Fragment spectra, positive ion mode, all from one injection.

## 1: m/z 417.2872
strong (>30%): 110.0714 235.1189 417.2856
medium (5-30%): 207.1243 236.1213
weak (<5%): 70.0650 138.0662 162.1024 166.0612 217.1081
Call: The ion is C23H37N4O3+. tR 7.0 min.
Possible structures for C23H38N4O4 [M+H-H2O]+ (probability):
- CCCCCCCCCCCC(=O)NC(Cc1cnc[nH]1)C(=O)N1CCCC1C(=O)O (in silico): 0.23
- none of these: 0.77
Peaks:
- 417.2856 precursor
- 235.1189 C11H15N4O2+ (C12H22O lost)
- 217.1081 C11H13N4O+
- 207.1243 C10H15N4O+
- 166.0612 C7H8N3O2+
- 162.1024 C9H12N3+
- 110.0714 C5H8N3+
- 70.0650 C4H8N+

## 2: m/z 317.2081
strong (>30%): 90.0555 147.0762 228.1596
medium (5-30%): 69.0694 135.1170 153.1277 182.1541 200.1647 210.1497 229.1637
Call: Likely formula C15H28N2O5 ([M+H]+, ion C15H29N2O5+). Class: Carboxylic acids and derivatives. tR 7.1 min.
Possible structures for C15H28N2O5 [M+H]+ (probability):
- CCCCCCCC(O)CC(=O)NCC(=O)NC(C)C(=O)O (in silico): 0.21
- none of these: 0.79
Peaks:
- 228.1596 C12H22NO3+ (C3H7NO2 lost)
- 210.1497 C12H20NO2+ (C3H9NO3 lost)
- 200.1647 C11H22NO2+ (C4H7NO3 lost)
- 182.1541 C11H20NO+ (C4H9NO4 lost)
- 153.1277 C10H17O+ (C5H12N2O4 lost)
- 147.0762 C5H11N2O3+ (C10H18O2 lost)
- 135.1170 C10H15+ (C5H14N2O5 lost)
- 90.0555 C3H8NO2+
- 69.0694 C5H9+

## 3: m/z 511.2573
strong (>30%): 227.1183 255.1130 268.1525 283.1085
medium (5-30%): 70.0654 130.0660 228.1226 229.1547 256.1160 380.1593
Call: Likely formula C27H34N4O6 ([M+H]+, ion C27H35N4O6+). tR 7.1 min.
Peaks:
- 283.1085 C16H15N2O3+
- 255.1130 C15H15N2O2+
- 229.1547 C11H21N2O3+
- 227.1183 C14H15N2O+
- 130.0660 C9H8N+
- 70.0654 C4H8N+

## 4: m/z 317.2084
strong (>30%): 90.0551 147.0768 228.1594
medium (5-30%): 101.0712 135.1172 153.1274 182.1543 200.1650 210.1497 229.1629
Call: The ion is C15H29N2O5+. Class: Carboxylic acids and derivatives. tR 7.1 min.
Peaks:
- 228.1594 C12H22NO3+ (C3H7NO2 lost)
- 210.1497 C12H20NO2+ (C3H9NO3 lost)
- 200.1650 C11H22NO2+ (C4H7NO3 lost)
- 182.1543 C11H20NO+ (C4H9NO4 lost)
- 153.1274 C10H17O+ (C5H12N2O4 lost)
- 147.0768 C5H11N2O3+ (C10H18O2 lost)
- 135.1172 C10H15+ (C5H14N2O5 lost)
- 101.0712 C4H9N2O+
- 90.0551 C3H8NO2+

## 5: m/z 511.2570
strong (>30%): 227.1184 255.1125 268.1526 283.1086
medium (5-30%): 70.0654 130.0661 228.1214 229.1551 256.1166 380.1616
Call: Likely formula C27H34N4O6 ([M+H]+, ion C27H35N4O6+). tR 7.1 min.
Peaks:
- 380.1616 C21H22N3O4+ (C6H13NO2 lost)
- 283.1086 C16H15N2O3+
- 268.1526 C12H20N4O3+•
- 255.1125 C15H15N2O2+
- 229.1551 C11H21N2O3+
- 227.1184 C14H15N2O+
- 130.0661 C9H8N+
- 70.0654 C4H8N+

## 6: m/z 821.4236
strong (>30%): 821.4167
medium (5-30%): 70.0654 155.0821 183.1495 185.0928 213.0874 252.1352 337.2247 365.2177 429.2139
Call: Likely formula C41H56N8O10 ([M+H]+, ion C41H57N8O10+). Class: Carboxylic acids and derivatives. tR 7.2 min.
Peaks:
- 821.4167 precursor
- 365.2177 C17H33O8+
- 337.2247 C17H29N4O3+
- 252.1352 C12H18N3O3+
- 213.0874 C9H13N2O4+
- 185.0928 C8H13N2O3+
- 183.1495 C10H19N2O+
- 155.0821 C7H11N2O2+
- 70.0654 C4H8N+

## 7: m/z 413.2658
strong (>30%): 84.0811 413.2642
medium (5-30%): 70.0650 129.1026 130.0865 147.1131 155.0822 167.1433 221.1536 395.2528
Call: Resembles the [M+H]+ spectrum of FA 12:1 amide of lysine (m/z 327.2642); the precursor differs by +C3H2O3. So [M+H]+ of C21H36N2O6. The formula is firmer than the structure. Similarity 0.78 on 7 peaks. tR 7.2 min.
Peaks:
- 413.2642 precursor
- 147.1131 C6H15N2O2+
- 130.0865 C6H12NO2+
- 129.1026 C6H13N2O+
- 84.0811 C5H10N+

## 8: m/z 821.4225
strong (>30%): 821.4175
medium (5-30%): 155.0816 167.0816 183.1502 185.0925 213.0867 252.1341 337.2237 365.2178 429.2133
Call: Likely formula C41H56N8O10 ([M+H]+, ion C41H57N8O10+). Class: Carboxylic acids and derivatives. tR 7.2 min.
Peaks:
- 821.4175 precursor
- 365.2178 C17H33O8+
- 252.1341 C12H18N3O3+
- 213.0867 C9H13N2O4+
- 185.0925 C8H13N2O3+
- 183.1502 C10H19N2O+
- 167.0816 C8H11N2O2+
- 155.0816 C7H11N2O2+

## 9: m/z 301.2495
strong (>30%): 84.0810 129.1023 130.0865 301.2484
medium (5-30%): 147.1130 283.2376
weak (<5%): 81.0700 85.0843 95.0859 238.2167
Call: The ion is C16H33N2O3+. Class: Carboxylic acids and derivatives. tR 7.2 min.
Peaks:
- 301.2484 precursor
- 238.2167 C15H28NO+ (CH5NO2 lost)
- 147.1130 C6H15N2O2+ (C10H18O lost)
- 130.0865 C6H12NO2+ (C10H21NO lost)
- 129.1023 C6H13N2O+ (C10H20O2 lost)
- 95.0859 C7H11+
- 84.0810 C5H10N+

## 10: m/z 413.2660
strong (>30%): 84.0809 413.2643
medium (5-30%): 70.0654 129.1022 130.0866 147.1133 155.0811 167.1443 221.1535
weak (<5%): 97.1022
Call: Likely formula C21H36N2O6 ([M+H]+, ion C21H37N2O6+). Class: Carboxylic acids and derivatives. tR 7.2 min.
Peaks:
- 413.2643 precursor
- 221.1535 C14H21O2+ (C7H16N2O4 lost)
- 167.1443 C11H19O+
- 155.0811 C7H11N2O2+
- 147.1133 C6H15N2O2+
- 130.0866 C6H12NO2+
- 129.1022 C6H13N2O+
- 97.1022 C7H13+
- 84.0809 C5H10N+
- 70.0654 C4H8N+

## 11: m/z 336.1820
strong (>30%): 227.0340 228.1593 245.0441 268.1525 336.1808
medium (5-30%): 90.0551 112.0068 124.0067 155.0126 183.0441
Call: No confident match or formula. tR 7.3 min.

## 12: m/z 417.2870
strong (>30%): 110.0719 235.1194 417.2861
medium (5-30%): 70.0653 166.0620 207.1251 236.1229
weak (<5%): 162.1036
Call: The ion is C23H37N4O3+. tR 7.3 min.
Possible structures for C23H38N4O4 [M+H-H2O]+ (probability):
- CCCCCCCCCCCC(=O)NC(Cc1cnc[nH]1)C(=O)N1CCCC1C(=O)O (in silico): 0.23
- none of these: 0.77
Peaks:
- 417.2861 precursor
- 235.1194 C11H15N4O2+ (C12H22O lost)
- 207.1251 C10H15N4O+
- 166.0620 C7H8N3O2+
- 162.1036 C9H12N3+
- 110.0719 C5H8N3+
- 70.0653 C4H8N+

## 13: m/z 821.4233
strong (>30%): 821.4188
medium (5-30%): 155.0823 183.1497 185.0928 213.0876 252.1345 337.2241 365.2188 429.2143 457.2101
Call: Likely formula C41H56N8O10 ([M+H]+, ion C41H57N8O10+). Class: Carboxylic acids and derivatives. tR 7.3 min.
Peaks:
- 821.4188 precursor
- 337.2241 C17H29N4O3+
- 252.1345 C12H18N3O3+
- 213.0876 C9H13N2O4+
- 185.0928 C8H13N2O3+
- 183.1497 C10H19N2O+
- 155.0823 C7H11N2O2+

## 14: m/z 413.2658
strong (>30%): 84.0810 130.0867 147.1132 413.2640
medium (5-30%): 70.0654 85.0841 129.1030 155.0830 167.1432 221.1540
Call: Likely formula C21H36N2O6 ([M+H]+, ion C21H37N2O6+). Class: Carboxylic acids and derivatives. tR 7.3 min.
Peaks:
- 413.2640 precursor
- 221.1540 C14H21O2+ (C7H16N2O4 lost)
- 167.1432 C11H19O+
- 147.1132 C6H15N2O2+
- 130.0867 C6H12NO2+
- 129.1030 C6H13N2O+
- 84.0810 C5H10N+
- 70.0654 C4H8N+

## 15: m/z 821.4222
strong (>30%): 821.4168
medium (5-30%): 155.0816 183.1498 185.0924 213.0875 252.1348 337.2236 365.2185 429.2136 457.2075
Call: Likely formula C41H56N8O10 ([M+H]+, ion C41H57N8O10+). Class: Carboxylic acids and derivatives. tR 7.3 min.
Peaks:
- 821.4168 precursor
- 457.2075 C22H33O10+
- 252.1348 C12H18N3O3+
- 213.0875 C9H13N2O4+
- 185.0924 C8H13N2O3+
- 183.1498 C10H19N2O+
- 155.0816 C7H11N2O2+

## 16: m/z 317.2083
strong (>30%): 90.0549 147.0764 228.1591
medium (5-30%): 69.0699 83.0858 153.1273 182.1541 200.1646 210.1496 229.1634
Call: Likely formula C15H28N2O5 ([M+H]+, ion C15H29N2O5+). Class: Carboxylic acids and derivatives. tR 7.3 min.
Possible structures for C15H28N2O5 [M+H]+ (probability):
- CCCCCCCC(O)CC(=O)NCC(=O)NC(C)C(=O)O (in silico): 0.21
- none of these: 0.79
Peaks:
- 228.1591 C12H22NO3+ (C3H7NO2 lost)
- 210.1496 C12H20NO2+ (C3H9NO3 lost)
- 200.1646 C11H22NO2+ (C4H7NO3 lost)
- 182.1541 C11H20NO+ (C4H9NO4 lost)
- 153.1273 C10H17O+ (C5H12N2O4 lost)
- 147.0764 C5H11N2O3+ (C10H18O2 lost)
- 90.0549 C3H8NO2+
- 83.0858 C6H11+
- 69.0699 C5H9+

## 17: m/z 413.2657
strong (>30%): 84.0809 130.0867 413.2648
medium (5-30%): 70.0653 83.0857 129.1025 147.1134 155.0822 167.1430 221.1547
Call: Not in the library, but it fragments like FA 12:1 amide of lysine offset by +86.0004 = +C3H2O3. Likely C21H36N2O6, observed as [M+H]+. The scaffold is a hypothesis. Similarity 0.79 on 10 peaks. tR 7.3 min.
Peaks:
- 413.2648 precursor
- 147.1134 C6H15N2O2+
- 130.0867 C6H12NO2+
- 129.1025 C6H13N2O+
- 84.0809 C5H10N+
- 83.0857 C6H11+

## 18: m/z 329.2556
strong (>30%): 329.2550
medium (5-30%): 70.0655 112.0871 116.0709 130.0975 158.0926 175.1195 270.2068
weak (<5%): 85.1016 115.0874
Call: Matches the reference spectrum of C10:0 N-Acyl Arginine. Formula C16H32N4O3, ion [M+H]+, structure CCCCCCCCCC(=O)NC(CCCN=C(N)N)C(=O)O. tR 7.4 min.
Peaks:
- 329.2550 precursor
- 270.2068 C15H28NO3+ (piece *CCCC(NC(=O)CCCCCCCCC)C(=O)O)
- 175.1195 C6H15N4O2+ (piece *NC(CCCN=C(N)N)C(=O)O)
- 158.0926 C6H12N3O2+ (piece *C(CCCN=C(N)N)C(=O)O)
- 130.0975 C5H12N3O+ (C11H21NO2 lost)
- 116.0709 C5H10NO2+
- 115.0874 C5H11N2O+
- 112.0871 C5H10N3+
- 85.1016 C6H13+ (piece *CCCCCC)
- 70.0655 C4H8N+

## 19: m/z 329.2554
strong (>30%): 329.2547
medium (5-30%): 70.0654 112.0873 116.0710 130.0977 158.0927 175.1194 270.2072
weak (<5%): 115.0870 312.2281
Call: C10:0 N-Acyl Arginine, C16H32N4O3, [M+H]+, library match (level 2). SMILES NC(N)=NCCCC(NC(=O)CCCCCCCCC)C(=O)O. tR 7.4 min.
Peaks:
- 329.2547 precursor
- 312.2281 C16H30N3O3+ (NH3 lost)
- 270.2072 C15H28NO3+ (piece *CCCC(NC(=O)CCCCCCCCC)C(=O)O)
- 175.1194 C6H15N4O2+ (piece *NC(CCCN=C(N)N)C(=O)O)
- 158.0927 C6H12N3O2+ (piece *C(CCCN=C(N)N)C(=O)O)
- 130.0977 C5H12N3O+ (C11H21NO2 lost)
- 116.0710 C5H10NO2+
- 115.0870 C5H11N2O+
- 112.0873 C5H10N3+
- 70.0654 C4H8N+

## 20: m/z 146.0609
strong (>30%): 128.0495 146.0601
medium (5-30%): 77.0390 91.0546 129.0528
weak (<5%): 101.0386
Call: The ion is C9H8NO+. Class: Isoquinolines and derivatives. tR 7.4 min.
Peaks:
- 146.0601 precursor
- 128.0495 C9H6N+ (H2O lost)
- 101.0386 C8H5+ (CH3NO lost)
- 91.0546 C7H7+ (C2HNO lost)
- 77.0390 C6H5+ (C3H3NO lost)

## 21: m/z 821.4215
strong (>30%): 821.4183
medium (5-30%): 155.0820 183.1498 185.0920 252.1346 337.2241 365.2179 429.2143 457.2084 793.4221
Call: Likely formula C41H56N8O10 ([M+H]+, ion C41H57N8O10+). Class: Carboxylic acids and derivatives. tR 7.6 min.
Peaks:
- 821.4183 precursor
- 365.2179 C17H33O8+
- 337.2241 C17H29N4O3+
- 252.1346 C12H18N3O3+
- 185.0920 C8H13N2O3+
- 183.1498 C10H19N2O+
- 155.0820 C7H11N2O2+

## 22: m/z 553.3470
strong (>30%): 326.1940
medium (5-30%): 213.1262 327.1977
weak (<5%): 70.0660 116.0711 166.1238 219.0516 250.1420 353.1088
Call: Unknown. tR 7.6 min.

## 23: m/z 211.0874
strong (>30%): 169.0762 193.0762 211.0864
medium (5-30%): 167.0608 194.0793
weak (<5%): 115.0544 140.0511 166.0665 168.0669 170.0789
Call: Level 2: 1-acetyl beta carboline | C13H10N2O | [M+H]+ | CC(=O)c1nccc2c1[nH]c1ccccc12. Class: Alkaloids and derivatives > Harmala alkaloids. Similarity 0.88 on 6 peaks. tR 7.6 min.
Peaks:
- 211.0864 precursor
- 193.0762 C13H9N2+ (H2O lost)
- 169.0762 C11H9N2+ (C2H2O lost)
- 167.0608 C11H7N2+ (C2H4O lost)

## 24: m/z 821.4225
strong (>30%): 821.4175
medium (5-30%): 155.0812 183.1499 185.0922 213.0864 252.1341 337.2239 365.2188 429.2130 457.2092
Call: Likely formula C41H56N8O10 ([M+H]+, ion C41H57N8O10+). Class: Carboxylic acids and derivatives. tR 7.6 min.
Peaks:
- 821.4175 precursor
- 252.1341 C12H18N3O3+
- 213.0864 C7H11N5O3+•
- 185.0922 C8H13N2O3+
- 183.1499 C10H19N2O+
- 155.0812 C7H11N2O2+

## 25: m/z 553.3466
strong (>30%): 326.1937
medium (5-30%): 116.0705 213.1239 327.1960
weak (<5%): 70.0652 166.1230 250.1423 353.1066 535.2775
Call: Unknown. tR 7.6 min.

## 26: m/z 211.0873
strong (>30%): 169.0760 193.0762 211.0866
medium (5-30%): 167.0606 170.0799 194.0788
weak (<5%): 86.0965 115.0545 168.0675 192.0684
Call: C13H10N2O, seen as [M+H]+. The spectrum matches 1-acetyl beta carboline, CC(=O)c1nccc2c1[nH]c1ccccc12 (MSI level 2). Compound class: Alkaloids and derivatives > Harmala alkaloids. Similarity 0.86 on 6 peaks. tR 7.6 min.
Peaks:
- 211.0866 precursor
- 193.0762 C13H9N2+ (H2O lost)
- 169.0760 C11H9N2+ (C2H2O lost)
- 167.0606 C11H7N2+ (C2H4O lost)

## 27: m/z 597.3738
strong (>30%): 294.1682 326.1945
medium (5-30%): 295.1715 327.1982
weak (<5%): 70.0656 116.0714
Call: Unassigned. tR 7.6 min.

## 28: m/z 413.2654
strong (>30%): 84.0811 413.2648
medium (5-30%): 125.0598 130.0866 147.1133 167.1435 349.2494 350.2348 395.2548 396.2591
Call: Likely formula C21H36N2O6 ([M+H]+, ion C21H37N2O6+). Class: Carboxylic acids and derivatives. tR 7.6 min.
Peaks:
- 413.2648 precursor
- 395.2548 C21H35N2O5+ (H2O lost)
- 349.2494 C20H33N2O3+ (CH2O2 + H2O lost)
- 167.1435 C11H19O+
- 147.1133 C6H15N2O2+
- 130.0866 C6H12NO2+
- 125.0598 C7H9O2+
- 84.0811 C5H10N+

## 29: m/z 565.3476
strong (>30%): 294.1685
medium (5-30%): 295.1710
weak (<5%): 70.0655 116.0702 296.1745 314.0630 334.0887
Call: The ion is C28H50N2NaO8+. Another ion of the same compound would help confirm this. tR 7.7 min.
Peaks:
- 294.1685 C14H25NNaO4+

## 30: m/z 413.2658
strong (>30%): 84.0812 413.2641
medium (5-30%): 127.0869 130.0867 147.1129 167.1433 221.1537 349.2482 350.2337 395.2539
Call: Likely formula C21H36N2O6 ([M+H]+, ion C21H37N2O6+). Class: Carboxylic acids and derivatives. tR 7.7 min.
Peaks:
- 413.2641 precursor
- 395.2539 C21H35N2O5+ (H2O lost)
- 350.2337 C20H32NO4+ (CH5NO2 lost)
- 221.1537 C14H21O2+ (C7H16N2O4 lost)
- 167.1433 C11H19O+
- 147.1129 C6H15N2O2+
- 130.0867 C6H12NO2+
- 127.0869 C6H11N2O+
- 84.0812 C5H10N+

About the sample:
Species: Burkholderia
Instrument: impact
Strain: Burkholderia multivorans CF-1
Extract: solid-phase extraction
Time: 24 h
Medium: LB
Dataset: Burkholderia trimethoprim LB
Tags: Burkholderia, Trimethoprim
